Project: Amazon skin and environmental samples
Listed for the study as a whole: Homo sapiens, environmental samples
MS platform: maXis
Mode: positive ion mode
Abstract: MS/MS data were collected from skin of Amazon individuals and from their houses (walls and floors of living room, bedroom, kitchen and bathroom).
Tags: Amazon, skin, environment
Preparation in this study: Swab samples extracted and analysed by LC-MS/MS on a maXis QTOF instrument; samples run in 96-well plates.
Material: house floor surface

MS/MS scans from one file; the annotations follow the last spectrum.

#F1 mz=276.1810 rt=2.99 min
88.076[16] C4H10NO+ | 99.048[5] | 101.046[4] | 106.087[58] C4H12NO2+ | 123.081[6] C8H11O+ | 125.095[5] C8H13O+ | 143.108[6] C8H15O2+ | 150.038[4] | 156.105[4] | 159.120[4] | 161.100[4] | 189.094[4] | 189.113[4] C9H17O4+ | 197.099[4] | 207.065[4] | 215.129[15] C11H19O4+ | 217.107[8] C10H17O5+ | 223.143[5] | 231.049[6] | 236.107[4] | 237.021[4] | 239.123[4] | 240.158[20] C13H22NO3+ | 241.144[8] C13H21O4+ | 255.031[6] | 258.171[69] C13H24NO4+ | 260.184[5] | 276.181[100] C13H26NO5+ (precursor)
#F2 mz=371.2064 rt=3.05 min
99.042[11] | 107.087[12] C8H11+ | 109.064[20] C7H9O+ | 133.101[80] C10H13+ | 134.105[20] | 135.082[14] | 137.096[46] C9H13O+ | 145.101[11] C11H13+ | 149.131[28] | 165.126[11] | 177.053[10] | 191.143[100] C13H19O+ | 192.145[13] | 197.081[15] C10H13O4+ | 209.123[9] | 209.153[66] C13H21O2+ | 210.154[15] | 218.079[14] | 235.131[10] | 239.109[9] | 253.150[9] | 260.163[11] | 269.150[10] | 353.196[9] C19H29O6+ | 355.120[11] | 369.184[15] | 369.225[26] | 369.295[11]
#F3 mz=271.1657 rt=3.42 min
83.060[8] C4H7N2+ | 84.043[10] | 97.100[34] C7H13+ | 99.045[7] C5H7O2+ | 101.070[25] | 107.086[5] C8H11+ | 109.065[7] C7H9O+ | 121.104[5] | 125.096[35] C8H13O+ | 129.065[39] C5H9N2O2+ | 130.051[94] C5H8NO3+ | 131.052[9] | 133.066[5] C9H9O+ | 142.123[11] C8H16NO+ | 147.076[56] C5H11N2O3+ | 173.053[9] | 173.160[6] | 175.150[12] | 193.120[8] | 214.134[5] | 225.150[9] | 234.156[6] | 235.133[9] | 235.181[12] | 253.155[9] C13H21N2O3+ | 254.138[24] C13H20NO4+ | 264.129[5] | 271.164[100] C13H23N2O4+ (precursor)

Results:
F1 (276.1810): Likely formula C13H25NO5 ([M+H]+, ion C13H26NO5+).
Chance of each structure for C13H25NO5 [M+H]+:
  O=C(O)CCCCCCCC(=O)OCCNCCO (in silico): 0.11
  O=C(O)CCCCCCCC(=O)N(CCO)CCO (in silico): 0.10
  something else: 0.79
F2 (371.2064): Ion formula C19H31O7+; adduct and structure open. Confidence 0.96.
F3 (271.1657): Ion formula C13H23N2O4+; adduct and structure open. Class: Carboxylic acids and derivatives.
